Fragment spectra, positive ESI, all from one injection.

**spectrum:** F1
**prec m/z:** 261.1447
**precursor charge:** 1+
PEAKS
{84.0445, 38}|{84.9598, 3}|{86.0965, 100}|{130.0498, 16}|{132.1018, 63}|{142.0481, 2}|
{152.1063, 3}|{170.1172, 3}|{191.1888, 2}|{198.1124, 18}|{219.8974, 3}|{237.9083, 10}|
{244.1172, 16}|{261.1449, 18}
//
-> [M+H]+, C11H20N2O5, CC(C)CC(NC(=O)CCC(N)C(=O)O)C(=O)O, gamma-Glutamylleucine [level 2] No standard was run, so an isomer is possible. Retention time: 0.9 min.

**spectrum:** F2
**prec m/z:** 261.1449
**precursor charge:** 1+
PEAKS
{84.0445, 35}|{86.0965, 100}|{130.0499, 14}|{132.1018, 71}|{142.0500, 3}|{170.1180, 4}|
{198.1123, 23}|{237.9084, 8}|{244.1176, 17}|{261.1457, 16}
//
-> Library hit: gamma-Glutamylleucine; C11H20N2O5; [M+H]+; CC(C)CC(NC(=O)CCC(N)C(=O)O)C(=O)O. No standard was run, so an isomer is possible. Retention time: 1.0 min.

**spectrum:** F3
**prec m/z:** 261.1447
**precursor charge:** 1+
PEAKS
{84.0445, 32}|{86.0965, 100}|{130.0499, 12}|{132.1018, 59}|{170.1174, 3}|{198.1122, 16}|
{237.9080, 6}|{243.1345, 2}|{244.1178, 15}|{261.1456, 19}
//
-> Assigned ions: 198.1122 C10H16NO3+, 132.1018 C6H14NO2+, 86.0965 C5H12N+, 84.0445 C4H6NO+. [M+H]+, C11H20N2O5, CC(C)CC(NC(=O)CCC(N)C(=O)O)C(=O)O, gamma-Glutamylleucine [level 2] No standard was run, so an isomer is possible. Retention time: 1.0 min.

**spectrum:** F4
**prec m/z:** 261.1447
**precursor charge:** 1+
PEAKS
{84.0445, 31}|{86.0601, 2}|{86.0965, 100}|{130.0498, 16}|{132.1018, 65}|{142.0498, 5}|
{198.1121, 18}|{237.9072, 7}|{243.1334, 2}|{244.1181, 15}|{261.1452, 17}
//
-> C11H20N2O5, seen as [M+H]+. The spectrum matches gamma-Glutamylleucine, N(C(=O)CCC(N)C(=O)O)C(CC(C)C)C(=O)O (MSI level 2). A positional isomer or stereoisomer could give the same spectrum. Retention time: 1.2 min.

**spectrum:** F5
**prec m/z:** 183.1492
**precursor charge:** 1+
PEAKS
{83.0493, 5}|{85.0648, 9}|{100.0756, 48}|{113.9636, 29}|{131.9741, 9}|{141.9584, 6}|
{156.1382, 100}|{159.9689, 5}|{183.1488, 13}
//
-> Ion C10H19N2O+, likely [M+H]+ of C10H18N2O; structure open. Retention time: 3.0 min.

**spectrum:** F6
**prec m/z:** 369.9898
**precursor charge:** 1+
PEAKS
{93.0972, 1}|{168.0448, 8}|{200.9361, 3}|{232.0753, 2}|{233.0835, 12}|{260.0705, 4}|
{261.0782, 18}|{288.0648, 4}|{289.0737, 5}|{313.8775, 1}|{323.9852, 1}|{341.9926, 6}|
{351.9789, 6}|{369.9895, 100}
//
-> No confident match or formula. Retention time: 4.1 min.

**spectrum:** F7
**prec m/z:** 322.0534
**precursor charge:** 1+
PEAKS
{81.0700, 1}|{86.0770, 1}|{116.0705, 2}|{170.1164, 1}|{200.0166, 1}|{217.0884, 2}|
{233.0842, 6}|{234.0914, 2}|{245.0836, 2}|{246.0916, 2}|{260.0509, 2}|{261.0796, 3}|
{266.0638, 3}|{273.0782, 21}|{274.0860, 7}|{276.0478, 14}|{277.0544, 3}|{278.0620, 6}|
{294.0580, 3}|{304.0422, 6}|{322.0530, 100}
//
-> Fragment formulas: 278.0620 C17H12NOS+, 276.0478 C17H10NOS+, 274.0860 C18H12NO2+. Ion C18H12NO3S+, likely [M+H]+ of C18H11NO3S; structure open. Retention time: 4.2 min.

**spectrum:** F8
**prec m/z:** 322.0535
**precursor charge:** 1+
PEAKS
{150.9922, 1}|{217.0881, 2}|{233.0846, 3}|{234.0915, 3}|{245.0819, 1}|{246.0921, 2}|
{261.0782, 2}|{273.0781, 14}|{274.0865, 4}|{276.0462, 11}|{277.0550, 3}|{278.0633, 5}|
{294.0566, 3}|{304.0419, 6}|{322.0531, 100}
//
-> Ion C18H12NO3S+, likely [M+H]+ of C18H11NO3S; structure open. Retention time: 4.4 min.

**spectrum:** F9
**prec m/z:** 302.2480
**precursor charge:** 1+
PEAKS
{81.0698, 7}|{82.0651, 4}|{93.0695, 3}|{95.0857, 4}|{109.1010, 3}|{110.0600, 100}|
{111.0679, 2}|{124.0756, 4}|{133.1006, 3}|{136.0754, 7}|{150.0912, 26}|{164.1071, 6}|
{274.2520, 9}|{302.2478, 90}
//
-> The ion is C20H32NO+. Retention time: 5.4 min.

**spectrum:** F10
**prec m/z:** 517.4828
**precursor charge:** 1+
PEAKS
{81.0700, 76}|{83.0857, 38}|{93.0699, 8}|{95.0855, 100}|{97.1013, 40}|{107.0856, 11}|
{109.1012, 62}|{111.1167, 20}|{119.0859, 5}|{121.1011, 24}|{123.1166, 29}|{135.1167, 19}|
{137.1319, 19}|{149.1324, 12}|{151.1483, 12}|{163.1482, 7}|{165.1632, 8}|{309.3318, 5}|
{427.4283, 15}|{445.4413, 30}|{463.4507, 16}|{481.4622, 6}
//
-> Fragment formulas: 109.1012 C8H13+, 95.0855 C7H11+, 81.0700 C6H9+. Ion C31H65O5+, likely [M+H]+ of C31H64O5; structure open. Likely class: Fatty Acyls. Retention time: 5.9 min.

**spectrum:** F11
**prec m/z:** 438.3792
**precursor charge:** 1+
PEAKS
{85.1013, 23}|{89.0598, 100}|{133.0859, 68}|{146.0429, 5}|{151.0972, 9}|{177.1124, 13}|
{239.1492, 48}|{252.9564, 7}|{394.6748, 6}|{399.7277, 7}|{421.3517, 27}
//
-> Peaks explained: 421.3517 C23H49O6+, 239.1492 C10H23O6+, 151.0972 C6H15O4+, 85.1013 C6H13+. Ion C23H52NO6+, likely [M+NH4]+ of C23H48O6; structure open. Retention time: 5.9 min.
Structure candidates for C23H48O6 [M+NH4]+, most likely first: 2-[2-[2-[2-(2-tridecoxyethoxy)ethoxy]ethoxy]ethoxy]ethanol, CCCCCCCCCCCCCOCCOCCOCCOCCOCCO: 0.30; not listed: 0.70

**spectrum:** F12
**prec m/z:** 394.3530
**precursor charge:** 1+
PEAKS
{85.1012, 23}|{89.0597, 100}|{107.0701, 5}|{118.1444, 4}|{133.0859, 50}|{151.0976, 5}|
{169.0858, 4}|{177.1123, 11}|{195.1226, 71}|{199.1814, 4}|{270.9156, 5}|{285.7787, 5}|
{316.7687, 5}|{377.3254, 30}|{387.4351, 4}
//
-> Assigned ions: 377.3254 C21H45O5+, 195.1226 C8H19O5+, 107.0701 C4H11O3+, 85.1012 C6H13+. Ion C21H48NO5+, likely [M+NH4]+ of C21H44O5; structure open. Retention time: 6.0 min.
Structure candidates for C21H44O5 [M+NH4]+, most likely first: 2-[2-[2-(2-tridecoxyethoxy)ethoxy]ethoxy]ethanol, CCCCCCCCCCCCCOCCOCCOCCOCCO: 0.13; 2-[2-[2-(2-tridecan-7-yloxyethoxy)ethoxy]ethoxy]ethanol, CCCCCCC(CCCCCC)OCCOCCOCCOCCO: 0.06; CCCCCCCCCCCC(C)OCCOCCOCCOCCO (in silico): 0.04; not listed: 0.77

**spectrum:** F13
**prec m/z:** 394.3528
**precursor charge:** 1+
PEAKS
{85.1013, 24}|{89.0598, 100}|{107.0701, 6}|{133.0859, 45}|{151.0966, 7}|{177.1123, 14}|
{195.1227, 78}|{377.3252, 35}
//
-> Peaks explained: 377.3252 C21H45O5+, 195.1227 C8H19O5+, 151.0966 C6H15O4+, 107.0701 C4H11O3+, 85.1013 C6H13+. Ion C21H48NO5+, likely [M+NH4]+ of C21H44O5; structure open. Retention time: 6.1 min.
Structure candidates for C21H44O5 [M+NH4]+, most likely first: 2-[2-[2-(2-tridecoxyethoxy)ethoxy]ethoxy]ethanol, CCCCCCCCCCCCCOCCOCCOCCOCCO: 0.13; 2-[2-[2-(2-tridecan-7-yloxyethoxy)ethoxy]ethoxy]ethanol, CCCCCCC(CCCCCC)OCCOCCOCCOCCO: 0.06; CCCCCCCCCCCC(C)OCCOCCOCCOCCO (in silico): 0.04; not listed: 0.77

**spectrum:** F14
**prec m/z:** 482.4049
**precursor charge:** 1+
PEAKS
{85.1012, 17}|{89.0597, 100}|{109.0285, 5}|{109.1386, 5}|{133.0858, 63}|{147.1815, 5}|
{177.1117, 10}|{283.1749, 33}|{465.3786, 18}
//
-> Ion C25H56NO7+, likely [M+NH4]+ of C25H52O7; structure open. Retention time: 6.1 min.
Structure candidates for C25H52O7 [M+NH4]+, most likely first: CCCCCCCCCCCCCOCCOCCOCCOCCOCCOCCO: 0.28; CCCCCCCCCCCC(C)OCCOCCOCCOCCOCCOCCO (in silico): 0.06; not listed: 0.66

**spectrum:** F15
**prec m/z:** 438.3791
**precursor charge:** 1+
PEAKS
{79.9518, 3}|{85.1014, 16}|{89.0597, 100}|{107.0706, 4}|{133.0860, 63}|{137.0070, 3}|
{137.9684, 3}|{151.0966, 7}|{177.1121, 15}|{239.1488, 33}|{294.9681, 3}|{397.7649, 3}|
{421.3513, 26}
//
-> Ion C23H52NO6+, likely [M+NH4]+ of C23H48O6; structure open. Retention time: 6.2 min.
Structure candidates for C23H48O6 [M+NH4]+, most likely first: 2-[2-[2-[2-(2-tridecoxyethoxy)ethoxy]ethoxy]ethoxy]ethanol, CCCCCCCCCCCCCOCCOCCOCCOCCOCCO: 0.30; not listed: 0.70

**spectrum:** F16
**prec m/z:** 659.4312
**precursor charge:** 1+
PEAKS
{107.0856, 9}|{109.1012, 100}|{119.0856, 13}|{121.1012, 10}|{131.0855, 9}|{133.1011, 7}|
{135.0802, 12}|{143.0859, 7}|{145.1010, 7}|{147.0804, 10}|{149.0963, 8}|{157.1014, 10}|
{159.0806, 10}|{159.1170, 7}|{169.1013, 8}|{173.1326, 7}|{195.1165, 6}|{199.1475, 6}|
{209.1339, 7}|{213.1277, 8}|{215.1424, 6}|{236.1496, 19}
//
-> Formula C42H58O6, ion [M+H]+. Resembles Fucoxanthin (CC(=O)OC1CC(C)(C)C(=C=CC(C)=CC=CC(C)=CC=CC=C(C)C=CC=C(C)C(=O)CC23OC2(C)CC(O)CC3(C)C)C(C)(O)C1) but not peak for peak; possibly an isomer. Retention time: 7.0 min.

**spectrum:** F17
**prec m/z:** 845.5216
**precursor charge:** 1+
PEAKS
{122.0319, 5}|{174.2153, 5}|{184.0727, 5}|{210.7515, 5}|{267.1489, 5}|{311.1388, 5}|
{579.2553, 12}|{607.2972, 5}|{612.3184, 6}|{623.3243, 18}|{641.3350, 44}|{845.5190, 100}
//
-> No annotation. Retention time: 7.4 min.

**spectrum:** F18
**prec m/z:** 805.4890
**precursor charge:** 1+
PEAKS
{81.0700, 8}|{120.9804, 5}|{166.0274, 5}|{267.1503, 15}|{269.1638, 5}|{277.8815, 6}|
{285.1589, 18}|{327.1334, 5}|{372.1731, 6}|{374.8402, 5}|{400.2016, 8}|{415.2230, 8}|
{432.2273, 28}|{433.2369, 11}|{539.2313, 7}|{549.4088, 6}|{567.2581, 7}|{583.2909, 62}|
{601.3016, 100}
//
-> Ion C49H65N4O6+, likely [M+H]+ of C49H64N4O6; structure open. Retention time: 8.5 min.

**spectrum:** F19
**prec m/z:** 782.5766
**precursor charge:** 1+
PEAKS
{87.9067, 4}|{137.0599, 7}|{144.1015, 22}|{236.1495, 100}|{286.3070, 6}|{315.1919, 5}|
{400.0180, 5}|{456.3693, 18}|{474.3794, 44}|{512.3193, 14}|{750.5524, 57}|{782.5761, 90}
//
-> No confident match or formula. Retention time: 8.6 min.

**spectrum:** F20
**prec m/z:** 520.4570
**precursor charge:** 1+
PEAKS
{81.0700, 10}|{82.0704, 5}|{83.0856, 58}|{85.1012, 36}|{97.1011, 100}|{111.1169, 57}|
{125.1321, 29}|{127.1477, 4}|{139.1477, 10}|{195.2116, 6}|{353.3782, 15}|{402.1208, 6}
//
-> Ion C29H62NO6+, likely [M+NH4]+ of C29H58O6; structure open. Retention time: 9.2 min.

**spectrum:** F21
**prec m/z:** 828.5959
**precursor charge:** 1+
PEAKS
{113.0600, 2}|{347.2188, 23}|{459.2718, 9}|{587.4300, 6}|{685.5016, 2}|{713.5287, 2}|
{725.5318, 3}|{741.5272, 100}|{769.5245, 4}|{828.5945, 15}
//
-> No confident match or formula. Retention time: 9.2 min.

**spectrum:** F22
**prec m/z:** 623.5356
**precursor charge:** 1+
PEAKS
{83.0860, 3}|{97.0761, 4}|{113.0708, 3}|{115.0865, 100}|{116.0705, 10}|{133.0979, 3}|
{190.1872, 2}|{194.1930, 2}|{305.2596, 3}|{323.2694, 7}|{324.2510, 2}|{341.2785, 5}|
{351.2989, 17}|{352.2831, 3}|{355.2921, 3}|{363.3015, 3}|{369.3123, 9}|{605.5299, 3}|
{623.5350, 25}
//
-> Peaks explained: 369.3123 C21H41N2O3+, 351.2989 C21H39N2O2+, 341.2785 C19H37N2O3+, 323.2694 C19H35N2O2+, 116.0705 C5H10NO2+, 115.0865 C5H11N2O+. Ion C37H71N2O5+, likely [M+H]+ of C37H70N2O5; structure open. Likely class: Carboxylic acids and derivatives. Retention time: 9.4 min.
Structure candidates for C37H70N2O5 [M+H]+, most likely first: CCCCCCC=CCCCCCCCC(=O)OC(CCCCCCCC)CCCCCCC(=O)NC(CCCN)C(=O)O: 0.30; CCCCCCC=CCCCCCCCC(=O)OC(CCCCCCC)CCCCCCCC(=O)NC(CCCN)C(=O)O (in silico): 0.06; CCCCCCC=CCCCCCCCC(=O)OC(CCCCCCCCCCCCC)CC(=O)NC(CCCN)C(=O)O (in silico): 0.05; not listed: 0.59

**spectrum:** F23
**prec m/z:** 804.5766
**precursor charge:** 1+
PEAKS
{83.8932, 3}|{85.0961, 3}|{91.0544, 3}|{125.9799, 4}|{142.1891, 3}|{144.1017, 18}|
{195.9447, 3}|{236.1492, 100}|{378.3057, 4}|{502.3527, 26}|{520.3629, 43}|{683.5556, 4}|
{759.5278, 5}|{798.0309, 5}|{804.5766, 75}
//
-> Assigned ions: 520.3629 C30H50NO6+, 502.3527 C30H48NO5+, 236.1492 C10H22NO5+, 144.1017 C7H14NO2+. Level 3: DGTS 40:10 | C50H77NO7 | [M+H]+. Only the total of carbons and double bonds is known. Retention time: 9.4 min.

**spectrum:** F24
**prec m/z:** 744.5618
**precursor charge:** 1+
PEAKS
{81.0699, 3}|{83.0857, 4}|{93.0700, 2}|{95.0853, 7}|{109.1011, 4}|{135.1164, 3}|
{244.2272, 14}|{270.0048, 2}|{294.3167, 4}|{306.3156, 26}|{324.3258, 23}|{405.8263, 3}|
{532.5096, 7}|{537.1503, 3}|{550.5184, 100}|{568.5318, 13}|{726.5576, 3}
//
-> Ion C41H78NO10+, likely [M+H]+ of C41H77NO10; structure open. Retention time: 9.5 min.
Structure candidates for C41H77NO10 [M+H]+, most likely first: CCCCCCCCCCCCC(O)C(=O)NC(COC1OC(C(=O)O)C(O)C(O)C1O)C(O)CCCCCCCCCC1CC1CCCCCC: 0.50; not listed: 0.50

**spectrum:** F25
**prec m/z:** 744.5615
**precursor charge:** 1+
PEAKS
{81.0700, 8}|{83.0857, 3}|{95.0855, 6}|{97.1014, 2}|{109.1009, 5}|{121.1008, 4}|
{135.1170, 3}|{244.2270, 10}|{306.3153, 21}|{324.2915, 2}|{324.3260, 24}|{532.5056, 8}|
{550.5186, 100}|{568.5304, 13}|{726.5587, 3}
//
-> Fragment formulas: 550.5186 C35H68NO3+, 324.3260 C21H42NO+. Ion C41H78NO10+, likely [M+H]+ of C41H77NO10; structure open. Likely class: Sphingolipids. Retention time: 9.6 min.
Structure candidates for C41H77NO10 [M+H]+, most likely first: CCCCCCCCCCCCC(O)C(=O)NC(COC1OC(C(=O)O)C(O)C(O)C1O)C(O)CCCCCCCCCC1CC1CCCCCC: 0.50; not listed: 0.50

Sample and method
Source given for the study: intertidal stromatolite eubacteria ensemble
Mass spectrometer: Q Exactive
Preparation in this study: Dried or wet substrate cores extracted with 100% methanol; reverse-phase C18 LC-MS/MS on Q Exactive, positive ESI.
Setting: Lower of pool
Core depth: middle
Method: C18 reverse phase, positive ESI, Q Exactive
Extract: methanol (100%)
Material: stromatolite substrate core
Time: day 1
Title: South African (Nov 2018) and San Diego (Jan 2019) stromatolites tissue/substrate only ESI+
